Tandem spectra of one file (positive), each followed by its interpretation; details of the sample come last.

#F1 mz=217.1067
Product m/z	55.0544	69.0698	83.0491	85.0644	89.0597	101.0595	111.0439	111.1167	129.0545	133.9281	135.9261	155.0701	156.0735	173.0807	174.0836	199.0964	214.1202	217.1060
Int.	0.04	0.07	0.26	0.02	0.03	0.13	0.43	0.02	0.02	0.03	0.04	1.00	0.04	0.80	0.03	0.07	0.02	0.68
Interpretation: Ion formula C10H17O5+; adduct and structure open. Estimated probability 0.99. Observed at 10.8 min.

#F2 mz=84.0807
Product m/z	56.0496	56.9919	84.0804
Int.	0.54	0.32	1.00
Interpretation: Ion formula C5H10N+; adduct and structure open. Estimated probability 1.00. Observed at 10.9 min.
Ranked candidates for C5H9N [M+H]+: Pentanenitrile, CCCCC#N, p=0.13; 2-Methylbutyronitrile, CCC(C)C#N, p=0.04; other, p=0.83

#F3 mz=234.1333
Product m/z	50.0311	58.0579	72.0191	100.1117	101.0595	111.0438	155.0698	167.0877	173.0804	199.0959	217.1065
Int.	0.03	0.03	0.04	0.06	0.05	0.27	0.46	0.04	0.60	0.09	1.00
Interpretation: Assigned ions: 217.1065 C10H17O5+, 173.0804 C8H13O4+, 155.0698 C8H11O3+, 111.0438 C6H7O2+. Ion formula C10H20NO5+; adduct and structure open. Estimated probability 1.00. Observed at 11.0 min.

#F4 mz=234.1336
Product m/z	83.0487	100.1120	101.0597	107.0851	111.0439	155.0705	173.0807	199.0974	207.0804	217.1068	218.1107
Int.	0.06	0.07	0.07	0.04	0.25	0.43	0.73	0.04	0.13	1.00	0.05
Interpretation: Peaks explained: 217.1068 C10H17O5+, 173.0807 C8H13O4+, 155.0705 C8H11O3+, 111.0439 C6H7O2+. Ion formula C10H20NO5+; adduct and structure open. Estimated probability 1.00. Observed at 10.8 min.

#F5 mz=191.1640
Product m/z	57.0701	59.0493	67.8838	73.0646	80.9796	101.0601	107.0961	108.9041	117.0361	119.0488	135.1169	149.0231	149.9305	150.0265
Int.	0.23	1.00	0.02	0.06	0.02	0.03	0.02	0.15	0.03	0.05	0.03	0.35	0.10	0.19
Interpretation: Likely formula C10H22O3 ([M+H]+, ion C10H23O3+). Class: Organooxygen compounds. Estimated probability 0.97. Observed at 10.8 min.
Ranked candidates for C10H22O3 [M+H]+: 1-(1-butoxypropan-2-yloxy)propan-2-ol, CCCCOCC(C)OCC(C)O, p=0.17; 3-(3-butoxypropoxy)propan-1-ol, CCCCOCCCOCCCO (in silico), p=0.03; other, p=0.80

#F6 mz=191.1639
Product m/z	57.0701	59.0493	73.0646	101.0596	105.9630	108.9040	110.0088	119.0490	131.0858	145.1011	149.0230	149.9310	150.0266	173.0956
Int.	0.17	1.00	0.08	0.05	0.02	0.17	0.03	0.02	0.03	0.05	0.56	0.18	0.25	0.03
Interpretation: Likely formula C10H22O3 ([M+H]+, ion C10H23O3+). Estimated probability 0.95. Observed at 10.4 min.
Ranked candidates for C10H22O3 [M+H]+: 1-(1-butoxypropan-2-yloxy)propan-2-ol, CCCCOCC(C)OCC(C)O, p=0.17; 3-(3-butoxypropoxy)propan-1-ol, CCCCOCCCOCCCO (in silico), p=0.03; other, p=0.80

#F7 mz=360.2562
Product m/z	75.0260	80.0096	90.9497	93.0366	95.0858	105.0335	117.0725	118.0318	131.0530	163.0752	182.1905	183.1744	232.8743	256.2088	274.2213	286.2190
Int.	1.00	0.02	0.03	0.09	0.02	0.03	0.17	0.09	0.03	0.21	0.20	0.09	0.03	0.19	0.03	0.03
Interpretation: Best ion formula, uncertain: C19H38NO3S+. Another ion of the same compound would help confirm this. Estimated probability 0.70. Observed at 10.4 min.

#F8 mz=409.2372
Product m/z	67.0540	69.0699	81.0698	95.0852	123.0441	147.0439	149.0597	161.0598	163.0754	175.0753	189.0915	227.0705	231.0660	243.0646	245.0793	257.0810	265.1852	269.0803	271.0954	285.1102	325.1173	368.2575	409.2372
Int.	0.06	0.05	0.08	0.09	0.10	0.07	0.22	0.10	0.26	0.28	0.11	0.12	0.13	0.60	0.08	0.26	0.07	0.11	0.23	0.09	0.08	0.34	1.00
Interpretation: Likely formula C26H32O4 ([M+H]+, ion C26H33O4+). Estimated probability 0.95. Observed at 10.7 min.
Ranked candidates for C26H32O4 [M+H]+: Oc1cc(O)c2c(c1)CCCC=CCCCCCCC=CCc1cc(O)c-2c(O)c1 (in silico), p=0.11; other, p=0.89

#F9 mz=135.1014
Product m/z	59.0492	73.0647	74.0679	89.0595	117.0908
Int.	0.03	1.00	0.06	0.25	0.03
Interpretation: Ion formula C6H15O3+; adduct and structure open. Class: Organooxygen compounds. Estimated probability 1.00. Observed at 11.1 min.

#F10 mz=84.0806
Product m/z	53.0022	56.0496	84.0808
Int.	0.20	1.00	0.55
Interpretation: Ion formula C5H10N+; adduct and structure open. Estimated probability 1.00. Observed at 10.2 min.
Ranked candidates for C5H11NO [M+H-H2O]+: N-Butylformamide, CCCCNC=O, p=0.28; Isovaleramide, CC(C)CC(N)=O, p=0.10; N-Isobutylformamide, CC(C)CNC=O, p=0.06; N-propylacetamide, CCCNC(C)=O, p=0.05; Pentanamide, CCCCC(N)=O, p=0.05; other, p=0.46

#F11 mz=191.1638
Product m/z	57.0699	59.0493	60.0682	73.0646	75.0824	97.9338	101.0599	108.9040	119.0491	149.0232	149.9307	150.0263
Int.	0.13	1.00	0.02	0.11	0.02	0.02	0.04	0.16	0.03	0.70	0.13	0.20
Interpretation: Likely formula C10H22O3 ([M+H]+, ion C10H23O3+). Class: Organooxygen compounds. Estimated probability 0.96. Observed at 11.0 min.
Ranked candidates for C10H22O3 [M+H]+: 1-(1-butoxypropan-2-yloxy)propan-2-ol, CCCCOCC(C)OCC(C)O, p=0.17; 3-(3-butoxypropoxy)propan-1-ol, CCCCOCCCOCCCO (in silico), p=0.03; other, p=0.80

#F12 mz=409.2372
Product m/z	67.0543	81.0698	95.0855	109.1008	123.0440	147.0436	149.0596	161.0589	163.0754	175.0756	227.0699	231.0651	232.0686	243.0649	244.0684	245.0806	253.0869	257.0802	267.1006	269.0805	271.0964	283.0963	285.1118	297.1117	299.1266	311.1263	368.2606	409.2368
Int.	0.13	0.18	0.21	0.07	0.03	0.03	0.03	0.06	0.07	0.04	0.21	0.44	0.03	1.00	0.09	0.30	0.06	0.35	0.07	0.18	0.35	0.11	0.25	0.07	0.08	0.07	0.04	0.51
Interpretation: Main product ions: 257.0802 C15H13O4+, 243.0649 C14H11O4+, 231.0651 C13H11O4+. Ion formula C26H33O4+; adduct and structure open. Estimated probability 0.99. Observed at 10.5 min.

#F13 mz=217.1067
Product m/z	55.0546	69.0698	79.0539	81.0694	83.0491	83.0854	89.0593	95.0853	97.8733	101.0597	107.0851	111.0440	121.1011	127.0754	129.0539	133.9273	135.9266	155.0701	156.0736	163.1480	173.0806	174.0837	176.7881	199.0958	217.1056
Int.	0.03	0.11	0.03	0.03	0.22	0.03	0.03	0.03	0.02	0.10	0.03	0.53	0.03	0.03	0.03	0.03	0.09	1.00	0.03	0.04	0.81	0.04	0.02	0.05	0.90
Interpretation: Ion formula C10H17O5+; adduct and structure open. Estimated probability 0.99. Observed at 10.4 min.

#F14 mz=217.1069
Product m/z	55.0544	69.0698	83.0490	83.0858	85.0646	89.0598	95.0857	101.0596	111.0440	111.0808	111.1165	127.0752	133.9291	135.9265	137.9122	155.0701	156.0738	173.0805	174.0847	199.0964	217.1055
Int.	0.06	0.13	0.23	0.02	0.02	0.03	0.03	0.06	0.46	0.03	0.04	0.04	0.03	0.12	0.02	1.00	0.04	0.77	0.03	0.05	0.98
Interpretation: Fragment formulas: 173.0805 C8H13O4+, 155.0701 C8H11O3+. Ion formula C10H17O5+; adduct and structure open. Estimated probability 0.99. Observed at 10.6 min.

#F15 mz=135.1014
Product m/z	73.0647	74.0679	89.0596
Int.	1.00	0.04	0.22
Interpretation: Peaks explained: 89.0596 C4H9O2+, 73.0647 C4H9O+. Ion formula C6H15O3+; adduct and structure open. Class: Organooxygen compounds. Estimated probability 1.00. Observed at 10.7 min.

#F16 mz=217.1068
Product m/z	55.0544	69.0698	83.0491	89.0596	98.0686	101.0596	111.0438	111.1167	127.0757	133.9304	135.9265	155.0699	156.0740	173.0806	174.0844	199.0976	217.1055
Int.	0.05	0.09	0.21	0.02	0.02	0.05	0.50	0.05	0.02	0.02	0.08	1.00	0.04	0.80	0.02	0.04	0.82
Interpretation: Ion formula C10H17O5+; adduct and structure open. Estimated probability 0.93. Observed at 11.0 min.

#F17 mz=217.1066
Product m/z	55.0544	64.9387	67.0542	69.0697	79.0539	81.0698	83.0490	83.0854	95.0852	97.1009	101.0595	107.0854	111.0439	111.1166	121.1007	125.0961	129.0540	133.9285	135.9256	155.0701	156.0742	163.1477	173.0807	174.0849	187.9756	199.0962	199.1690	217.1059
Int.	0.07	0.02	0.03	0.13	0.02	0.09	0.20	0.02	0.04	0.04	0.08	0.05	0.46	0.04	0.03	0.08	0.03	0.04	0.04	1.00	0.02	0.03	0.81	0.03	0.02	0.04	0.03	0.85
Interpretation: Ion formula C10H17O5+; adduct and structure open. Estimated probability 0.93. Observed at 10.3 min.

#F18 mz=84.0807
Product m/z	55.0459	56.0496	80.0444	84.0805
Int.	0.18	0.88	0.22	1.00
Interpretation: Likely formula C5H9N ([M+H]+, ion C5H10N+). Estimated probability 0.95. Observed at 10.4 min.
Ranked candidates for C5H9N [M+H]+: Pentanenitrile, CCCCC#N, p=0.34; 2-Methylbutyronitrile, CCC(C)C#N, p=0.10; other, p=0.56

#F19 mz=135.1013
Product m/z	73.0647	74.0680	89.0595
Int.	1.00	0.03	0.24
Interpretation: Ion formula C6H15O3+; adduct and structure open. Estimated probability 1.00. Observed at 10.4 min.

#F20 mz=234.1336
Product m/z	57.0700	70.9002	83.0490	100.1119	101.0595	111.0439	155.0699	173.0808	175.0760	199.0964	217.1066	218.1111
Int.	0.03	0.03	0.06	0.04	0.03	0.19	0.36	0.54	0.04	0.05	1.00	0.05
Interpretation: Ion formula C10H20NO5+; adduct and structure open. Estimated probability 1.00. Observed at 10.4 min.

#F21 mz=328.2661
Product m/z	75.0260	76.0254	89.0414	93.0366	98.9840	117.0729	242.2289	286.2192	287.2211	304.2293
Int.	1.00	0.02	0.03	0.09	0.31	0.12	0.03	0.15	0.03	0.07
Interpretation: Not annotated. Observed at 10.5 min.

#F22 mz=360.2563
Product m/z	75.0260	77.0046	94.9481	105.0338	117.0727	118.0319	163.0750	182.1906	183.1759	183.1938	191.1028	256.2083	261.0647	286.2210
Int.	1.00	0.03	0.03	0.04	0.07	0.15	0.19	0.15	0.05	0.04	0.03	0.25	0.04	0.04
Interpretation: Best ion formula, uncertain: C19H38NO3S+. Another ion of the same compound would help confirm this. Estimated probability 0.57. Observed at 10.6 min.

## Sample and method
The study covers: Aspergillaceae sp., Meruliaceae sp.
MS platform: Q Exactive Plus
Material: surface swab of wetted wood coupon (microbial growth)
Method: reverse phase LC-MS/MS, Q Exactive Plus
Extract: ethanol swab extract
Data set: Microbial and metabolic succession on common building materials under high humidity conditions
Keywords: metabolomics, built environment, wood
MassIVE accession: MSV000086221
